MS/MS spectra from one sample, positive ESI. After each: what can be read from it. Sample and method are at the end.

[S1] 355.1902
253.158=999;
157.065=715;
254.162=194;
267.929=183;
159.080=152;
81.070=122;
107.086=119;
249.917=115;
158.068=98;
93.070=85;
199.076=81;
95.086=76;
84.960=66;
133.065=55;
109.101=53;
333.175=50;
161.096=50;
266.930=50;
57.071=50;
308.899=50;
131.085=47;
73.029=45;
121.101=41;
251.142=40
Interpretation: C22H27O4+; most likely C22H26O4 as [M+H]+. No structure assigned. Likely class: Steroids and steroid derivatives. Eluted at 927 s.
Candidates for C22H26O4 [M+H]+, with the chance of each: CC(=O)Oc1ccc2c(c1)CCC1C2=CCC2(C)C(OC(C)=O)CCC12, p=0.35; not listed, p=0.65

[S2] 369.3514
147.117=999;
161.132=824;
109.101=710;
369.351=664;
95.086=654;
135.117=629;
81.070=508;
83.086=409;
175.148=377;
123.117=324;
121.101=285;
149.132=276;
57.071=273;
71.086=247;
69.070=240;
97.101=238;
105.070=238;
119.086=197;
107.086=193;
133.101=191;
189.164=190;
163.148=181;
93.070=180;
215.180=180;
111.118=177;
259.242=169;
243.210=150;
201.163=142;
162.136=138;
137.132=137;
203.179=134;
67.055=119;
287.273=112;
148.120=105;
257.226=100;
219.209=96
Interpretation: Composition C27H45+; not identified further. Eluted at 937 s.
Candidates, with the chance of each: Cholestan-3-One, CC(C)CCCC(C)C1CCC2C3CCC4CC(=O)CCC4(C)C3CCC12C as [M+H-H2O]+, p=0.18; 5-beta-cholestan-3-beta,6-beta-diol, CC(C)CCCC(C)C1CCC2C3CC(O)C4CC(O)CCC4(C)C3CCC12C as [M+H-2H2O]+, p=0.07; 5beta-cholestane-3alpha,7alpha-diol, CC(C)CCCC(C)C1CCC2C3C(O)CC4CC(O)CCC4(C)C3CCC12C as [M+H-2H2O]+, p=0.06; 5alpha-Hydroxycholesterol, CC(C)CCCC(C)C1CCC2C3CCC4(O)CC(O)CCC4(C)C3CCC12C as [M+H-2H2O]+, p=0.06; CC(C)CCCC(C)C1CCC2C3CCC4CC(O)CC(O)C4(C)C3CCC12C as [M+H-2H2O]+, p=0.05; not listed, p=0.58

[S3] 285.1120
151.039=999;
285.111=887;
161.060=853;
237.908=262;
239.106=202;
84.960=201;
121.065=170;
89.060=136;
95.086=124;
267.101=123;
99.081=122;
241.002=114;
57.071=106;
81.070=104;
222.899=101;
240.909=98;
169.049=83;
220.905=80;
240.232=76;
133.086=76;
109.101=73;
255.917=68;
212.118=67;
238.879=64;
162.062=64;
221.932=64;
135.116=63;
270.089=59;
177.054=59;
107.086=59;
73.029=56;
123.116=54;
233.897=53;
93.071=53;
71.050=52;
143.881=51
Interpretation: C17H17O4+; most likely C17H16O4 as [M+H]+. No structure assigned. Eluted at 937 s.
Candidates for C17H16O4 [M+H]+, with the chance of each: Isoliquiritigenin 4,4'-dimethyl ether, COc1ccc(C=CC(=O)c2ccc(OC)cc2O)cc1, p=0.06; COc1ccc(C2CC(=O)c3ccc(OC)cc3O2)cc1, p=0.04; not listed, p=0.90

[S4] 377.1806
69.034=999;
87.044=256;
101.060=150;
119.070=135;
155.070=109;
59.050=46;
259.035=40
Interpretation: C17H29O9+; most likely C17H28O9 as [M+H]+. No structure assigned. Eluted at 937 s.
Candidates for C17H28O9 [M+H]+, with the chance of each: COC(=O)CC(C)OC(=O)CC(C)OC(=O)CC(C)OC(=O)CC(C)O (in silico), p=0.15; COC(C)CC(=O)OC(C)CC(=O)OC(C)CC(=O)OC(C)CC(=O)O (in silico), p=0.03; not listed, p=0.82

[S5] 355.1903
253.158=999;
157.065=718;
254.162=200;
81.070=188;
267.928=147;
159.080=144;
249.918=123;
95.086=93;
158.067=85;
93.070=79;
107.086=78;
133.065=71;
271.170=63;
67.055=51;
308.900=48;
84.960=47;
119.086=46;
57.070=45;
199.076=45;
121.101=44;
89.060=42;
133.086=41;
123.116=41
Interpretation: C22H27O4+; most likely C22H26O4 as [M+H]+. No structure assigned. Eluted at 938 s.
Candidates for C22H26O4 [M+H]+, with the chance of each: CC(=O)Oc1ccc2c(c1)CCC1C2=CCC2(C)C(OC(C)=O)CCC12, p=0.36; not listed, p=0.64

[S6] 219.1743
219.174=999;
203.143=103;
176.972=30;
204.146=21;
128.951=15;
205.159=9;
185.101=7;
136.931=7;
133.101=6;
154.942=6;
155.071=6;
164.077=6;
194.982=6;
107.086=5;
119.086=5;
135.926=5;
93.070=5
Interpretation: Composition C15H23O+; not identified further. Eluted at 942 s.
Candidates for C15H24O2 [M+H-H2O]+, with the chance of each: 3,5-Di-tert-butyl-4-hydroxybenzyl alcohol, CC(C)(C)c1cc(CO)cc(C(C)(C)C)c1O, p=0.29; 2,6-di-tert-butyl-4-methoxyphenol, COc1cc(C(C)(C)C)c(O)c(C(C)(C)C)c1, p=0.05; not listed, p=0.66

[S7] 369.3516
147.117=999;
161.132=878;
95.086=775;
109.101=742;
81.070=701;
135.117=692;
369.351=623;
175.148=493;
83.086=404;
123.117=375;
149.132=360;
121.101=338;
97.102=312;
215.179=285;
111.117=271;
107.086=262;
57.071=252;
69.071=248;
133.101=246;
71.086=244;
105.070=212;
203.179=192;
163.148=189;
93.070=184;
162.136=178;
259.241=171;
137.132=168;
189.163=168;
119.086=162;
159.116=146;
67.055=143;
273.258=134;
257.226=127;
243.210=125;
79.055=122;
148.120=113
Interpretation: Fragment formulas: 161.132 C12H17+, 147.117 C11H15+, 135.117 C10H15+, 109.101 C8H13+, 95.086 C7H11+, 81.070 C6H9+. Composition C27H45+; not identified further. Likely class: Steroids and steroid derivatives. Eluted at 948 s.

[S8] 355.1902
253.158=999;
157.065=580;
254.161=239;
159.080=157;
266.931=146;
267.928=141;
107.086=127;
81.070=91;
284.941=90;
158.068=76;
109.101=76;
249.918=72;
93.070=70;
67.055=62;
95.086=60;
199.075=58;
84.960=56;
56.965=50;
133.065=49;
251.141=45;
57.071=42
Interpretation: C22H27O4+; most likely C22H26O4 as [M+H]+. No structure assigned. Likely class: Steroids and steroid derivatives. Eluted at 949 s.
Candidates for C22H26O4 [M+H]+, with the chance of each: CC(=O)Oc1ccc2c(c1)CCC1C2=CCC2(C)C(OC(C)=O)CCC12, p=0.36; not listed, p=0.64

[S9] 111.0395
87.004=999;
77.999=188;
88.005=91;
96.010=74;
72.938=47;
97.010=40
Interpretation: No confident match or formula. Eluted at 949 s.

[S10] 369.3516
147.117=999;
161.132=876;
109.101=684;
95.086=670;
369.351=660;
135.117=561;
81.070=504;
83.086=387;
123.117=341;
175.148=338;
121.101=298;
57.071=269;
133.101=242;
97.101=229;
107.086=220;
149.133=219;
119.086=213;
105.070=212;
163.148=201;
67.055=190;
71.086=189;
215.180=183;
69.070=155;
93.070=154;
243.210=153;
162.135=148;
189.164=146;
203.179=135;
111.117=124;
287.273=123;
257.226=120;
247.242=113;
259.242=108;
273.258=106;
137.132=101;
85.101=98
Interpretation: Fragment formulas: 161.132 C12H17+, 147.117 C11H15+, 109.101 C8H13+, 95.086 C7H11+. Composition C27H45+; not identified further. Likely class: Steroids and steroid derivatives. Eluted at 959 s.

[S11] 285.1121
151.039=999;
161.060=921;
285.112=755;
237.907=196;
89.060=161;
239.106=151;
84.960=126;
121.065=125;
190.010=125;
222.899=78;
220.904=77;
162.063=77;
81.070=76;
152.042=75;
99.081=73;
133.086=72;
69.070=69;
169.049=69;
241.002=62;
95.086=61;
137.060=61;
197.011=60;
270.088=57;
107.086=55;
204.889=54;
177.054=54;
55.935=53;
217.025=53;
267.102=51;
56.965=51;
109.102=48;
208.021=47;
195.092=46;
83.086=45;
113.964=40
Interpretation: C17H17O4+; most likely C17H16O4 as [M+H]+. No structure assigned. Eluted at 959 s.
Candidates for C17H16O4 [M+H]+, with the chance of each: Isoliquiritigenin 4,4'-dimethyl ether, COc1ccc(C=CC(=O)c2ccc(OC)cc2O)cc1, p=0.06; COc1ccc(C2CC(=O)c3ccc(OC)cc3O2)cc1, p=0.04; not listed, p=0.90

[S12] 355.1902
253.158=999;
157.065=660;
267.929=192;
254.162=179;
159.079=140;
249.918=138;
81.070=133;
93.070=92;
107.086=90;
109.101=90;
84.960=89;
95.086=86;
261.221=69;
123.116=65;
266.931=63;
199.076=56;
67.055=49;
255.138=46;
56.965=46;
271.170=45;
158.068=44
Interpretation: Assigned ions: 253.158 C18H21O+, 157.065 C11H9O+, 93.070 C7H9+, 81.070 C6H9+. C22H27O4+; most likely C22H26O4 as [M+H]+. No structure assigned. Eluted at 959 s.
Candidates for C22H26O4 [M+H]+, with the chance of each: CC(=O)Oc1ccc2c(c1)CCC1C2=CCC2(C)C(OC(C)=O)CCC12, p=0.36; not listed, p=0.64

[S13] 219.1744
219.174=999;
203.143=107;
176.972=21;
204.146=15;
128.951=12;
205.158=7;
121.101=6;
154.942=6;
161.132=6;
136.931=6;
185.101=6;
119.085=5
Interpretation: Composition C15H23O+; not identified further. Eluted at 964 s.
Candidates for C15H24O2 [M+H-H2O]+, with the chance of each: 3,5-Di-tert-butyl-4-hydroxybenzyl alcohol, CC(C)(C)c1cc(CO)cc(C(C)(C)C)c1O, p=0.29; 2,6-di-tert-butyl-4-methoxyphenol, COc1cc(C(C)(C)C)c(O)c(C(C)(C)C)c1, p=0.05; not listed, p=0.66

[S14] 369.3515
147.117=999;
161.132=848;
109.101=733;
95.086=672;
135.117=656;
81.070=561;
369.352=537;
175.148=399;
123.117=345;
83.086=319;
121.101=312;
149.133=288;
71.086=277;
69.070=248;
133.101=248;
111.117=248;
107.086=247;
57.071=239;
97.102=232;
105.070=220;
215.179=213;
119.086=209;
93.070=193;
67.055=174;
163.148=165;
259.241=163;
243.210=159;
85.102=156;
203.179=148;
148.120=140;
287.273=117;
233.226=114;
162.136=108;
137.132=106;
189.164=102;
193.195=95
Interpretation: Composition C27H45+; not identified further. Likely class: Steroids and steroid derivatives. Eluted at 969 s.

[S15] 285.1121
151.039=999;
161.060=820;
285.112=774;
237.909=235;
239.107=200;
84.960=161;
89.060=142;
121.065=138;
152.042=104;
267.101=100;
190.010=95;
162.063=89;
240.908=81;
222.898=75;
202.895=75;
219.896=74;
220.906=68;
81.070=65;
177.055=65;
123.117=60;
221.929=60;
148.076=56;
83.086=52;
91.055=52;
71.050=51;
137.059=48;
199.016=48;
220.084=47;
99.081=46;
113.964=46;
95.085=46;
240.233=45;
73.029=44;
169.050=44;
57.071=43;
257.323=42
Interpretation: C17H17O4+; most likely C17H16O4 as [M+H]+. No structure assigned. Eluted at 970 s.
Candidates for C17H16O4 [M+H]+, with the chance of each: Isoliquiritigenin 4,4'-dimethyl ether, COc1ccc(C=CC(=O)c2ccc(OC)cc2O)cc1, p=0.06; COc1ccc(C2CC(=O)c3ccc(OC)cc3O2)cc1, p=0.04; not listed, p=0.90

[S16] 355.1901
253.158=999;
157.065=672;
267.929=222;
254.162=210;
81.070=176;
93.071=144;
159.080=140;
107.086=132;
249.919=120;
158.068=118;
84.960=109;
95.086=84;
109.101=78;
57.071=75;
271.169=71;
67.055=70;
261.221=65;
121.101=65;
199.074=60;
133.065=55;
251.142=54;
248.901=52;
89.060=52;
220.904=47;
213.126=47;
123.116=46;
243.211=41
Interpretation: C22H27O4+; most likely C22H26O4 as [M+H]+. No structure assigned. Eluted at 970 s.
Candidates for C22H26O4 [M+H]+, with the chance of each: CC(=O)Oc1ccc2c(c1)CCC1C2=CCC2(C)C(OC(C)=O)CCC12, p=0.36; not listed, p=0.64

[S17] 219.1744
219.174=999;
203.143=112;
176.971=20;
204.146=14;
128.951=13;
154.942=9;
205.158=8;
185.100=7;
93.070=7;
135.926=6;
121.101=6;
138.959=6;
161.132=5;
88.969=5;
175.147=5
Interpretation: Assigned ions: 205.158 C14H21O+, 203.143 C14H19O+, 93.070 C7H9+. Composition C15H23O+; not identified further. Eluted at 974 s.
Candidates for C15H24O2 [M+H-H2O]+, with the chance of each: 3,5-Di-tert-butyl-4-hydroxybenzyl alcohol, CC(C)(C)c1cc(CO)cc(C(C)(C)C)c1O, p=0.29; 2,6-di-tert-butyl-4-methoxyphenol, COc1cc(C(C)(C)C)c(O)c(C(C)(C)C)c1, p=0.05; not listed, p=0.66

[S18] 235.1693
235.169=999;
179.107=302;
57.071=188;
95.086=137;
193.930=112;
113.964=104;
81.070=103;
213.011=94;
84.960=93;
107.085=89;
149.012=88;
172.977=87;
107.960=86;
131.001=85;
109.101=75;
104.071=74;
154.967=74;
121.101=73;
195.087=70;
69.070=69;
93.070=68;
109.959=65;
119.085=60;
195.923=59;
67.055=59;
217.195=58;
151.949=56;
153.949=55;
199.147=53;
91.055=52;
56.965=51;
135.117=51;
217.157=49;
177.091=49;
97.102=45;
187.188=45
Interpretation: Composition C15H23O2+; not identified further. Eluted at 976 s.

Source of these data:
Sample origin: Nelumbo nucifera
Mass spectrometer: Q Exactive
Study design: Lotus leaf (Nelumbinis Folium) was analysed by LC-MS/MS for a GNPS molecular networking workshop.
Sample: method: Q Exactive; material: leaf
Project: Workshop molecular network
Tags: Lotus leaf (Nelumbinis Folium), GNPS
